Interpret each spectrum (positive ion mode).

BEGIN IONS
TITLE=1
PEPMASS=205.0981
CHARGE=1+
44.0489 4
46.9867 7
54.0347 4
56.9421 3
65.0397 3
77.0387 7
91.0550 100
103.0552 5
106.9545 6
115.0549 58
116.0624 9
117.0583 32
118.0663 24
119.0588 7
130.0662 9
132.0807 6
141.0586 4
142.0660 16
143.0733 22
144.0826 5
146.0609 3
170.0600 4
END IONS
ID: Likely formula C11H12N2O2 ([M+H]+, ion C11H13N2O2+). (p = 0.95). RT = 38 s.
Structure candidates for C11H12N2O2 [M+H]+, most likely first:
  Tryptophan, NC(Cc1c[nH]c2ccccc12)C(=O)O: 30%
  none of these: 70%
Fragment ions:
  142.0660 C10H8N+ (loss of CH5NO2)
  132.0807 C9H10N+ (loss of C2H3NO2)
  130.0662 C9H8N+ (loss of C2H5NO2)
  119.0588 C7H7N2+ (loss of C4H6O2)
  118.0663 C8H8N+ (loss of C3H5NO2)
  115.0549 C9H7+ (loss of C2H6N2O2)
  103.0552 C8H7+
  91.0550 C7H7+
  77.0387 C6H5+
  44.0489 C2H6N+

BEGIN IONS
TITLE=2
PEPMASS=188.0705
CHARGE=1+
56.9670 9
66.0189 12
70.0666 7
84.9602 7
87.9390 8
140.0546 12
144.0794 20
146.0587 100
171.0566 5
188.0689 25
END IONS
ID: Ion formula C11H10NO2+; adduct and structure open. (p = 0.99). RT = 38 s.
Fragment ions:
  188.0689 C11H10NO2+ (precursor)
  146.0587 C9H8NO+ (loss of C2H2O)
  144.0794 C10H10N+ (loss of CO2)

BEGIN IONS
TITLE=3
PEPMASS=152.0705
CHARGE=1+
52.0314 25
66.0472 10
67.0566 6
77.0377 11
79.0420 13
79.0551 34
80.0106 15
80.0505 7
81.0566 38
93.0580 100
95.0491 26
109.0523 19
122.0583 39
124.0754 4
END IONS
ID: Likely formula C8H9NO2 ([M+H]+, ion C8H10NO2+). (p = 0.94). RT = 66 s.
Structure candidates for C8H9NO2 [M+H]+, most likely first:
  N-(4-methoxyphenyl)formamide, COc1ccc(NC=O)cc1: 11%
  2-amino-5-methoxybenzaldehyde, COc1ccc(N)c(C=O)c1: 4%
  none of these: 85%
Fragment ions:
  122.0583 C7H8NO+ (loss of CH2O)
  95.0491 C6H7O+ (loss of C2H3NO)
  80.0505 C5H6N+ (loss of C3H4O2)
  79.0551 C6H7+ (loss of C2H3NO2)
  77.0377 C6H5+ (loss of C2H5NO2)

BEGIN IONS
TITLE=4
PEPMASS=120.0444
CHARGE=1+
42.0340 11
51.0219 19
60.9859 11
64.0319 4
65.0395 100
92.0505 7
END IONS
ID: Ion formula C7H6NO+; adduct and structure open. (p = 0.97). RT = 67 s.
Fragment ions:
  92.0505 C6H6N+ (loss of CO)
  65.0395 C5H5+ (loss of C2HNO)
  51.0219 C4H3+ (loss of C3H3NO)

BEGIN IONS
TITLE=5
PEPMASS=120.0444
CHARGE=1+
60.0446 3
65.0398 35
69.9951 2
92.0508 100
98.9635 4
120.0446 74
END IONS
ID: Likely formula C7H5NO ([M+H]+, ion C7H6NO+). (p = 0.99). RT = 70 s.
Structure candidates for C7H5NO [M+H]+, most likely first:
  2-Hydroxybenzonitrile, N#Cc1ccccc1O: 44%
  4-Hydroxybenzonitrile, N#Cc1ccc(O)cc1: 6%
  Anthranil, c1ccc2nocc2c1: 4%
  none of these: 46%
Fragment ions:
  120.0446 C7H6NO+ (precursor)
  92.0508 C6H6N+ (loss of CO)
  65.0398 C5H5+ (loss of C2HNO)

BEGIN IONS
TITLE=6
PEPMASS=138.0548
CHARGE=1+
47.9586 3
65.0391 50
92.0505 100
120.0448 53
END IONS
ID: Ion formula C7H8NO2+; adduct and structure open. Class: Benzene and substituted derivatives. (p = 1.00). RT = 70 s.
Fragment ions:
  120.0448 C7H6NO+ (loss of H2O)
  92.0505 C6H6N+ (loss of CH2O2)
  65.0391 C5H5+ (loss of C2H3NO2)

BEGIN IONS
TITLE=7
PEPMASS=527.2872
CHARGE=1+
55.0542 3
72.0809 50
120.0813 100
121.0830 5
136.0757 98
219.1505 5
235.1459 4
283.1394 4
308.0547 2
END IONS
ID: Ion formula C28H39N4O6+; adduct and structure open. Class: Polypeptides. (p = 1.00). RT = 140 s.
Fragment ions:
  219.1505 C13H19N2O+
  136.0757 C8H10NO+
  120.0813 C8H10N+
  72.0809 C4H10N+

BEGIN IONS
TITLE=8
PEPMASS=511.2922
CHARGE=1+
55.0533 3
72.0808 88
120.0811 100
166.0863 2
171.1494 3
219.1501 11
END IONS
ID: Ion formula C28H39N4O5+; adduct and structure open. Class: Polypeptides. (p = 1.00). RT = 151 s.
Fragment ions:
  219.1501 C13H19N2O+
  120.0811 C8H10N+
  72.0808 C4H10N+

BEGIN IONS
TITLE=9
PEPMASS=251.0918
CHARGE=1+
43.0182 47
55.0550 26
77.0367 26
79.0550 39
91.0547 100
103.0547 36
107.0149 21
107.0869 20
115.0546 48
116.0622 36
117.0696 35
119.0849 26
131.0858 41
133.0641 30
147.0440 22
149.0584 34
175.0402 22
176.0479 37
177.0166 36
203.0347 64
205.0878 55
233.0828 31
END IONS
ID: [M+H]+ of C13H14O5: Citrinin, CC1=C2C(=COC(C)C2C)C(O)=C(C(=O)O)C1=O. Class: Benzopyrans. (p = 0.95). RT = 152 s.
Structure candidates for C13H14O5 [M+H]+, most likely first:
  Citrinin, CC1=C2C(=COC(C)C2C)C(O)=C(C(=O)O)C1=O: 95%
  none of these: 5%
Fragment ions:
  233.0828 C13H13O4+ (loss of H2O)
  205.0878 C12H13O3+ (loss of CH2O2)
  203.0347 C11H7O4+ (loss of C2H8O)
  177.0166 C9H5O4+ (loss of C4H10O)
  175.0402 C10H7O3+ (loss of C3H8O2)
  149.0584 C9H9O2+
  147.0440 C9H7O2+
  133.0641 C9H9O+
  131.0858 C10H11+
  119.0849 C9H11+
  117.0696 C9H9+
  115.0546 C9H7+
  107.0869 C8H11+
  103.0547 C8H7+
  91.0547 C7H7+
  79.0550 C6H7+
  77.0367 C6H5+
  55.0550 C4H7+
  43.0182 C2H3O+

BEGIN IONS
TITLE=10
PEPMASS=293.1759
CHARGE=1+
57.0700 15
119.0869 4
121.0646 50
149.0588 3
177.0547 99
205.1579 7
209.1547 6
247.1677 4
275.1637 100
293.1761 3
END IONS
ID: Likely formula C17H24O4 ([M+H]+, ion C17H25O4+). (p = 0.98). RT = 152 s.
Structure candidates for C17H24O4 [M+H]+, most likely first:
  4-(4-heptoxyphenyl)-4-oxobutanoic acid, CCCCCCCOc1ccc(C(=O)CCC(=O)O)cc1: 44%
  none of these: 56%
Fragment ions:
  293.1761 C17H25O4+ (precursor)
  275.1637 C17H23O3+ (loss of H2O)
  247.1677 C16H23O2+ (loss of CH2O2)
  209.1547 C13H21O2+ (loss of C4H4O2)
  205.1579 C14H21O+ (loss of C3H4O3)
  177.0547 C10H9O3+
  121.0646 C8H9O+
  57.0700 C4H9+

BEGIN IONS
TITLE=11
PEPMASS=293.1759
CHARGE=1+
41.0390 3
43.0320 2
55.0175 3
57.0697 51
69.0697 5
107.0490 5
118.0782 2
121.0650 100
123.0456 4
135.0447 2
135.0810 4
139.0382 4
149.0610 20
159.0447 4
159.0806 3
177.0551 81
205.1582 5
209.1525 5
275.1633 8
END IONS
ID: Likely formula C17H24O4 ([M+H]+, ion C17H25O4+). (p = 0.96). RT = 152 s.
Structure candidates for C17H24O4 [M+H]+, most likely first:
  4-(4-heptoxyphenyl)-4-oxobutanoic acid, CCCCCCCOc1ccc(C(=O)CCC(=O)O)cc1: 44%
  none of these: 56%
Fragment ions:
  275.1633 C17H23O3+ (loss of H2O)
  209.1525 C13H21O2+ (loss of C4H4O2)
  205.1582 C14H21O+ (loss of C3H4O3)
  177.0551 C10H9O3+
  149.0610 C9H9O2+
  139.0382 C7H7O3+
  135.0810 C9H11O+
  121.0650 C8H9O+
  107.0490 C7H7O+
  69.0697 C5H9+
  57.0697 C4H9+

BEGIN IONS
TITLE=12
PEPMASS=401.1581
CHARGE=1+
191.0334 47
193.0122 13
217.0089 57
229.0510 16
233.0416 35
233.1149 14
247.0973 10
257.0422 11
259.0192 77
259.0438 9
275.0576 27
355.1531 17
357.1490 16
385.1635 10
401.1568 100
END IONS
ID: Not annotated. RT = 152 s

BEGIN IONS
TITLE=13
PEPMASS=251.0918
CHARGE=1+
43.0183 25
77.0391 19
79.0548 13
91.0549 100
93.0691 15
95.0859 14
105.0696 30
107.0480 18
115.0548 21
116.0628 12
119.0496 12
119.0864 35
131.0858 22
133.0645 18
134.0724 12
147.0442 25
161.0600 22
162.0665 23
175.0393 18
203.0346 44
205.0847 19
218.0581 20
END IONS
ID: [M+H]+ of C13H14O5: Citrinin, CC1=C2C(=COC(C)C2C)C(O)=C(C(=O)O)C1=O. Class: Benzopyrans. (p = 0.95). RT = 153 s.
Structure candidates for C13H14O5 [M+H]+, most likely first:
  Citrinin, CC1=C2C(=COC(C)C2C)C(O)=C(C(=O)O)C1=O: 95%
  none of these: 5%
Fragment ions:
  205.0847 C12H13O3+ (loss of CH2O2)
  203.0346 C11H7O4+ (loss of C2H8O)
  175.0393 C10H7O3+ (loss of C3H8O2)
  161.0600 C10H9O2+ (loss of C3H6O3)
  147.0442 C9H7O2+
  133.0645 C9H9O+
  131.0858 C10H11+
  119.0864 C9H11+
  119.0496 C8H7O+
  115.0548 C9H7+
  107.0480 C7H7O+
  105.0696 C8H9+
  95.0859 C7H11+
  93.0691 C7H9+
  91.0549 C7H7+
  79.0548 C6H7+
  77.0391 C6H5+
  43.0183 C2H3O+

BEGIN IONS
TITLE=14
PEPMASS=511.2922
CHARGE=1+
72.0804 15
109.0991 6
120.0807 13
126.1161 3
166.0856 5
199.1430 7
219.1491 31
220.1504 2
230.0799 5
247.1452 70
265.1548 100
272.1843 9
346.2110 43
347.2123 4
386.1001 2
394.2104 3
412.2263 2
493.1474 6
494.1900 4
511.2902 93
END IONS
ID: Likely formula C28H38N4O5 ([M+H]+, ion C28H39N4O5+). (p = 0.98). RT = 153 s.
Structure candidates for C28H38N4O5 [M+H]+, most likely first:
  Bilaid A, CC(C)C(NC(=O)C(N)Cc1ccccc1)C(=O)NC(C(=O)NC(Cc1ccccc1)C(=O)O)C(C)C: 44%
  CC(C)C(N)C(=O)NC(Cc1ccccc1)C(=O)NC(C(=O)NC(Cc1ccccc1)C(=O)O)C(C)C (in silico): 3%
  none of these: 53%
Fragment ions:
  511.2902 C28H39N4O5+ (precursor)
  346.2110 C19H28N3O3+
  272.1843 C14H26NO4+
  230.0799 C13H12NO3+
  219.1491 C13H19N2O+
  199.1430 C10H19N2O2+
  166.0856 C9H12NO2+
  120.0807 C8H10N+
  109.0991 C8H13+
  72.0804 C4H10N+

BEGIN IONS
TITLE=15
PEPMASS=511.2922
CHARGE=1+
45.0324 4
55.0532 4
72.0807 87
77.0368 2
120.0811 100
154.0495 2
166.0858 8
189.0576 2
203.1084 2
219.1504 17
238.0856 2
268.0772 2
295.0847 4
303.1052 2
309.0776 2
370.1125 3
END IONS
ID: Likely formula C28H38N4O5 ([M+H]+, ion C28H39N4O5+). Class: Polypeptides. (p = 0.98). RT = 154 s.
Structure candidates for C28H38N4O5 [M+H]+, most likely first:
  CC(C)C(N)C(=O)NC(C(=O)NC(Cc1ccccc1)C(=O)NC(Cc1ccccc1)C(=O)O)C(C)C (in silico): 20%
  Bilaid A, CC(C)C(NC(=O)C(N)Cc1ccccc1)C(=O)NC(C(=O)NC(Cc1ccccc1)C(=O)O)C(C)C: 6%
  none of these: 74%
Fragment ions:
  219.1504 C13H19N2O+
  166.0858 C9H12NO2+
  120.0811 C8H10N+
  72.0807 C4H10N+
  45.0324 C2H5O+

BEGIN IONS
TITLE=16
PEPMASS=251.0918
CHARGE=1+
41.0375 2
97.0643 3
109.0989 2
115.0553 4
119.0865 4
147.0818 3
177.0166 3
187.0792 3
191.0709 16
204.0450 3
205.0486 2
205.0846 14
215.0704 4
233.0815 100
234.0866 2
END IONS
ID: [M+H]+ of C13H14O5: Citrinin, CC1=C2C(=COC(C)C2C)C(=O)C(C(=O)O)=C1O. Class: Benzopyrans. (p = 0.96). RT = 155 s.
Structure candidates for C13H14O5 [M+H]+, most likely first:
  Citrinin, CC1=C2C(=COC(C)C2C)C(=O)C(C(=O)O)=C1O: 96%
  none of these: 4%
Fragment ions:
  233.0815 C13H13O4+ (loss of H2O)
  215.0704 C13H11O3+ (loss of 2 H2O)
  205.0846 C12H13O3+ (loss of CH2O2)
  191.0709 C11H11O3+ (loss of C2H4O2)
  119.0865 C9H11+
  115.0553 C9H7+

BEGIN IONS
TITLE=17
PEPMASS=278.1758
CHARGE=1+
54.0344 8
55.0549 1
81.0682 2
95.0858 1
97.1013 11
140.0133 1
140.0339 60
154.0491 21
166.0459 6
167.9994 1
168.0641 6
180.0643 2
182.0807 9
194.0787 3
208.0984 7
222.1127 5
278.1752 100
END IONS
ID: Tentative: 2-hydroxy-6,6a,8,10-tetramethyl-6,7,8,9,10,10a-hexahydroisochromeno[4,3-c]pyridin-1-one (C16H23NO3, [M+H]+), CC12CC(C)CC(C)C1c1c(ccn(O)c1=O)OC2C, or a close isomer. Belongs to Organoheterocyclic compounds > Benzopyrans. RT = 157 s.
Fragment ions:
  278.1752 C16H24NO3+ (precursor)
  222.1127 C12H16NO3+ (loss of C4H8)
  208.0984 C11H14NO3+ (loss of C5H10)
  194.0787 C10H12NO3+ (loss of C6H12)
  182.0807 C9H12NO3+ (loss of C7H12)
  180.0643 C9H10NO3+ (loss of C7H14)
  168.0641 C8H10NO3+
  154.0491 C7H8NO3+
  140.0339 C6H6NO3+

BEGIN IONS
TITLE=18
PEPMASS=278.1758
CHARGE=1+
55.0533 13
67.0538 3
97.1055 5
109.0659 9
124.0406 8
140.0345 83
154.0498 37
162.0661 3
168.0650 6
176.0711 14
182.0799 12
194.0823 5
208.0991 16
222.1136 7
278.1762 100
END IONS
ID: Level 3: C16H23NO3 | [M+H]+ | 2-hydroxy-6,6a,8,10-tetramethyl-6,7,8,9,10,10a-hexahydroisochromeno[4,3-c]pyridin-1-one or isomer | CC1CC(C)C2c3c(ccn(O)c3=O)OC(C)C2(C)C1. Class: Organoheterocyclic compounds > Benzopyrans. RT = 158 s.
Fragment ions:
  278.1762 C16H24NO3+ (precursor)
  222.1136 C12H16NO3+ (loss of C4H8)
  194.0823 C10H12NO3+ (loss of C6H12)
  182.0799 C9H12NO3+ (loss of C7H12)
  176.0711 C10H10NO2+
  168.0650 C8H10NO3+
  154.0498 C7H8NO3+
  140.0345 C6H6NO3+

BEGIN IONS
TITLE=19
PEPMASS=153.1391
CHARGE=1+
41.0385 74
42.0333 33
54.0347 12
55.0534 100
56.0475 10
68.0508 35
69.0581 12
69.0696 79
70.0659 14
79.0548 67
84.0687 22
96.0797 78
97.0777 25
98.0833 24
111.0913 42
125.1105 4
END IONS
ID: Formula C9H16N2, ion [M+H]+. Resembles 1,8-Diazabicyclo[5.4.0]undec-7-ene (C1CCC2=NCCCN2CC1) but not peak for peak; possibly an isomer. Class: Organoheterocyclic compounds > Azepanes. RT = 188 s.
Fragment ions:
  111.0913 C6H11N2+ (loss of C3H6)
  96.0797 C6H10N+ (loss of C3H7N)
  79.0548 C6H7+ (loss of C3H10N2)
  69.0696 C5H9+ (loss of C4H8N2)
  68.0508 C4H6N+ (loss of C5H11N)
  56.0475 C3H6N+ (loss of C6H11N)
  55.0534 C4H7+ (loss of C5H10N2)
  54.0347 C3H4N+ (loss of C6H13N)
  42.0333 C2H4N+
  41.0385 C3H5+

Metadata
Organism: Penicillium phoeniceum
Mass spectrometer: 6545 Q-TOF LC/MS
Study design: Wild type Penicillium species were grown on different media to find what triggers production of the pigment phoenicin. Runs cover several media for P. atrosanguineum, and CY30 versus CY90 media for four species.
Sample metadata: genotype: wild type; extract: diluted in acetonitrile; strain: DTO 259-B9; time: 11 days; medium: CY30
Study: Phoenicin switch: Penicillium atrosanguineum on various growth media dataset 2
